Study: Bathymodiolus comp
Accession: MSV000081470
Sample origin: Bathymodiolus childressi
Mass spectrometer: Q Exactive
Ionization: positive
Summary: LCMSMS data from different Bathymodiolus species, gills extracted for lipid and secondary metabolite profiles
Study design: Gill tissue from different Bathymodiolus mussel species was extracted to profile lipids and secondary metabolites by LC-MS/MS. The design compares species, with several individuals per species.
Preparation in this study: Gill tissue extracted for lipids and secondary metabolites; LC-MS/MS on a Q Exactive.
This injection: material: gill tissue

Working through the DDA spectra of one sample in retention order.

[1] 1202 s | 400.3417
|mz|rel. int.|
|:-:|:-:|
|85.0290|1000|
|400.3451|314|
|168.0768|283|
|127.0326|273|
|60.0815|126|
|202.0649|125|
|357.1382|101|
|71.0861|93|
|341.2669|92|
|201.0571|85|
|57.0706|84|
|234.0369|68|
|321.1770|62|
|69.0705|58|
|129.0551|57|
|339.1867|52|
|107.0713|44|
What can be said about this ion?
Ion formula C23H46NO4+; adduct and structure open. Confidence 1.00.
Peak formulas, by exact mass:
- 57.0706 C4H9+
- 60.0815 C3H10N+
- 69.0705 C5H9+
- 71.0861 C5H11+
- 85.0290 C4H5O2+
- 107.0713 C4H11O3+
- 129.0551 C6H9O3+
- 400.3451 precursor

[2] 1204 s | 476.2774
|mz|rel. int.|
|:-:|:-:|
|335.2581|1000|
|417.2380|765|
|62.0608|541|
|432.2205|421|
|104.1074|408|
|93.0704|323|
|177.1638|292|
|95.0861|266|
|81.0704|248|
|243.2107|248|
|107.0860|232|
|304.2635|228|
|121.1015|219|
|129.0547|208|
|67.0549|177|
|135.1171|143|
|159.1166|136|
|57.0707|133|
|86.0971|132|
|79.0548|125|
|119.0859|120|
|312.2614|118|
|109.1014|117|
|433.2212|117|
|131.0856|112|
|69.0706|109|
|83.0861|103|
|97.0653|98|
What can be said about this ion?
Level 3: LPE 18:3 | C23H42NO7P | [M+H]+.
Peak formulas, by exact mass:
- 57.0707 C4H9+
- 62.0608 C2H8NO+
- 67.0549 C5H7+
- 69.0706 C5H9+
- 79.0548 C6H7+
- 81.0704 C6H9+
- 83.0861 C6H11+
- 93.0704 C7H9+
- 95.0861 C7H11+
- 97.0653 C6H9O+
- 107.0860 C8H11+
- 109.1014 C8H13+
- 119.0859 C9H11+
- 121.1015 C9H13+
- 129.0547 C6H9O3+
- 131.0856 C10H11+
- 135.1171 C10H15+
- 159.1166 C12H15+
- 177.1638 C13H21+
- 243.2107 C18H27+
- 335.2581 C21H35O3+

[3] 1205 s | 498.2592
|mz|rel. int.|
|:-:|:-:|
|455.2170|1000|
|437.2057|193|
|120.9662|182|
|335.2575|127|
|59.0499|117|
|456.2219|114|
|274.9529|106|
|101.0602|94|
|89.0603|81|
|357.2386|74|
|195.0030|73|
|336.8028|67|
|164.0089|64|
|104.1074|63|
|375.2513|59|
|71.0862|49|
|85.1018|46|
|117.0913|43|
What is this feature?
[M+Na]+ of LPE 18:3, C23H42NO7P. Confidence 0.91.
Peak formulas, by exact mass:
- 59.0499 C3H7O+
- 71.0862 C5H11+
- 85.1018 C6H13+
- 89.0603 C4H9O2+
- 101.0602 C5H9O2+
- 104.1074 C5H14NO+
- 117.0913 C6H13O2+
- 164.0089 C2H8NNaO4P+
- 195.0030 C3H9NaO6P+
- 335.2575 C19H36NaO3+
- 375.2513 C21H36NaO4+
- 455.2170 C21H37NaO7P+ (C2H5N lost)

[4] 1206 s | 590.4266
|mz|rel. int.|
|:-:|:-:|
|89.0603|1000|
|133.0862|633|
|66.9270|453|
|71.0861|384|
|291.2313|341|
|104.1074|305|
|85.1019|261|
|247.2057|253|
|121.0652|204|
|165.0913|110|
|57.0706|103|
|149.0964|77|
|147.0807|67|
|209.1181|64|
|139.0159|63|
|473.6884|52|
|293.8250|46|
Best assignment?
Ion formula C31H60NO9+; adduct and structure open. Class: Phenol ethers. Confidence 1.00.
Peak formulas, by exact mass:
- 57.0706 C4H9+
- 71.0861 C5H11+
- 85.1019 C6H13+
- 121.0652 C8H9O+
- 147.0807 C10H11O+
- 149.0964 C10H13O+
- 165.0913 C10H13O2+
- 209.1181 C12H17O3+
- 247.2057 C17H27O+

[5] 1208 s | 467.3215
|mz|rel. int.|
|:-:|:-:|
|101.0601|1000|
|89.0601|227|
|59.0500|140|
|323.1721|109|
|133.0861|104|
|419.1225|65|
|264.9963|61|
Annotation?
Ion C23H47O9+, likely [M+H]+ of C23H46O9; structure open. Confidence 0.94.
Structure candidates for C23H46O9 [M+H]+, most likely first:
- CC(=O)OC(C)COC(C)COC(C)COC(C)COC(C)COC(C)COC(C)CO (in silico): 0.10
- CC(=O)OCC(C)OCC(C)OCC(C)OCC(C)OCC(C)OCC(C)OCC(C)O (in silico): 0.04
- something else: 0.86
Peak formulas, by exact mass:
- 59.0500 C3H7O+
- 89.0601 C4H9O2+
- 101.0601 C5H9O2+
- 133.0861 C6H13O3+
- 323.1721 C14H27O8+

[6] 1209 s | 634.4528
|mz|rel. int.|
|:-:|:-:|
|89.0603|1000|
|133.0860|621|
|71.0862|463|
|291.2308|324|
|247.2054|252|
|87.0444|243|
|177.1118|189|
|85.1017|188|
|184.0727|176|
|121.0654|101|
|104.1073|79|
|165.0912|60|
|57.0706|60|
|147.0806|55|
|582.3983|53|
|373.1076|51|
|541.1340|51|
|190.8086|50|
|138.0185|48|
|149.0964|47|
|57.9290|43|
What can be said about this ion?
Ion formula C33H64NO10+; adduct and structure open. Confidence 1.00.
Peak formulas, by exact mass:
- 57.0706 C4H9+
- 71.0862 C5H11+
- 85.1017 C6H13+
- 87.0444 C4H7O2+
- 89.0603 C4H9O2+
- 121.0654 C8H9O+
- 133.0860 C6H13O3+
- 147.0806 C10H11O+
- 149.0964 C10H13O+
- 165.0912 C10H13O2+
- 177.1118 C8H17O4+
- 184.0727 C9H12O4+•

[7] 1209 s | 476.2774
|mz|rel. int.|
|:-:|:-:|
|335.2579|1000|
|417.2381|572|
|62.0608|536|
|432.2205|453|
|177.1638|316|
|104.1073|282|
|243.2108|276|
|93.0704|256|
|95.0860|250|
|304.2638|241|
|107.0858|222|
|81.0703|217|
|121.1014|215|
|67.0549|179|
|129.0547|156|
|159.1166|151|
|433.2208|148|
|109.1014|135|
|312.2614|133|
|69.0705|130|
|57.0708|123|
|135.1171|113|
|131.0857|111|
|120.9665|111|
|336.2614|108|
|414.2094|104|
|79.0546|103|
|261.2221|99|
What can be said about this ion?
[M+H]+ of LPE 18:3, C23H42NO7P (rule-based lipid annotation). Double-bond position and branching are not determined.
Peak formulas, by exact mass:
- 57.0708 C4H9+
- 62.0608 C2H8NO+
- 67.0549 C5H7+
- 69.0705 C5H9+
- 79.0546 C6H7+
- 81.0703 C6H9+
- 93.0704 C7H9+
- 95.0860 C7H11+
- 107.0858 C8H11+
- 109.1014 C8H13+
- 121.1014 C9H13+
- 129.0547 C6H9O3+
- 131.0857 C10H11+
- 135.1171 C10H15+
- 159.1166 C12H15+
- 177.1638 C13H21+
- 243.2108 C18H27+
- 261.2221 C18H29O+
- 304.2638 C20H34NO+

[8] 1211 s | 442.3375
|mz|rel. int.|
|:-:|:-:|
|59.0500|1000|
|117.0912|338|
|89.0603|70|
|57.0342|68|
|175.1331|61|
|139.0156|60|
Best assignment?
PPG (7), CC(O)COC(C)COC(C)COC(C)COC(C)COC(C)COC(C)CO or a close isomer (C21H44O8, [M+NH4]+). Confidence 0.92.
Structure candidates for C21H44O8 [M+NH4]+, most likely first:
- PPG (7), CC(O)COC(C)COC(C)COC(C)COC(C)COC(C)COC(C)CO: 0.34
- CC(O)COCC(C)OCC(C)OCC(C)OCC(C)OCC(C)OCC(C)O: 0.06
- something else: 0.60
Peak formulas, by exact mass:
- 57.0342 C3H5O+
- 59.0500 C3H7O+
- 89.0603 C4H9O2+
- 117.0912 C6H13O2+
- 175.1331 C9H19O3+

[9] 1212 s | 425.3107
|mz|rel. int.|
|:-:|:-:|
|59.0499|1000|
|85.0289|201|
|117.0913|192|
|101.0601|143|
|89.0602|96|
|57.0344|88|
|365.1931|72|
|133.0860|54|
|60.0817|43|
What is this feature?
PPG (7), CC(O)COC(C)COC(C)COC(C)COC(C)COC(C)COC(C)CO or a close isomer (C21H44O8, [M+H]+). Confidence 0.93.
Structure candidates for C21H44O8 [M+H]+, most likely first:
- PPG (7), CC(O)COC(C)COC(C)COC(C)COC(C)COC(C)COC(C)CO: 0.36
- CC(O)COCC(C)OCC(C)OCC(C)OCC(C)OCC(C)OCC(C)O: 0.03
- something else: 0.61
Peak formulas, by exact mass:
- 57.0344 C3H5O+
- 59.0499 C3H7O+
- 85.0289 C4H5O2+
- 89.0602 C4H9O2+
- 101.0601 C5H9O2+
- 117.0913 C6H13O2+
- 133.0860 C6H13O3+

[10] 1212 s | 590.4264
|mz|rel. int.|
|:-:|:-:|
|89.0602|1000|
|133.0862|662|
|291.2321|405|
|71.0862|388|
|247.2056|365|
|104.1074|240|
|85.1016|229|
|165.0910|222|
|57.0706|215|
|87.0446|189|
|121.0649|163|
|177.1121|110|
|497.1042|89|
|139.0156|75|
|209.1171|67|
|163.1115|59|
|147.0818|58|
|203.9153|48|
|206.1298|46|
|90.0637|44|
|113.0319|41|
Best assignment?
Ion formula C31H60NO9+; adduct and structure open. Class: Phenol ethers. Confidence 1.00.
Peak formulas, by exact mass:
- 57.0706 C4H9+
- 71.0862 C5H11+
- 85.1016 C6H13+
- 87.0446 C4H7O2+
- 121.0649 C8H9O+
- 147.0818 C10H11O+
- 163.1115 C11H15O+
- 165.0910 C10H13O2+
- 209.1171 C12H17O3+
- 247.2056 C17H27O+
- 291.2321 C19H31O2+

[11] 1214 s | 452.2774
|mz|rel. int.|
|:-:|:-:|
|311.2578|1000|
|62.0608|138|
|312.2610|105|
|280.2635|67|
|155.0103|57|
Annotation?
Lipid: LPE 16:1 (C21H42NO7P, [M+H]+). The chain is known only by its carbons and double bonds.
Peak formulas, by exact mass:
- 62.0608 C2H8NO+
- 155.0103 C3H8O5P+

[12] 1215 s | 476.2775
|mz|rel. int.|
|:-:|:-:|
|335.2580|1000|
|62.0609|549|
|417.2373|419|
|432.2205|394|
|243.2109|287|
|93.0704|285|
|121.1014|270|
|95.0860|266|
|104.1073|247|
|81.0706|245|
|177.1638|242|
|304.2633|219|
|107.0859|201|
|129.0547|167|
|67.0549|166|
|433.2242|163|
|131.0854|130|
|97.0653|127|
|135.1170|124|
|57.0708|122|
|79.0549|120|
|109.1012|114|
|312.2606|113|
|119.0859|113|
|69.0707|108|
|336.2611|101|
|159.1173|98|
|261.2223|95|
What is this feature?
Fragments are those of a lysophosphatidylethanolamine. Mass fits LPE 18:3, C23H42NO7P, as [M+H]+. Double-bond position and branching are not determined.
Peak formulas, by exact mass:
- 57.0708 C4H9+
- 62.0609 C2H8NO+
- 67.0549 C5H7+
- 69.0707 C5H9+
- 79.0549 C6H7+
- 81.0706 C6H9+
- 93.0704 C7H9+
- 95.0860 C7H11+
- 97.0653 C6H9O+
- 107.0859 C8H11+
- 109.1012 C8H13+
- 119.0859 C9H11+
- 121.1014 C9H13+
- 129.0547 C6H9O3+
- 131.0854 C10H11+
- 135.1170 C10H15+
- 159.1173 C12H15+
- 177.1638 C13H21+
- 243.2109 C18H27+
- 261.2223 C18H29O+
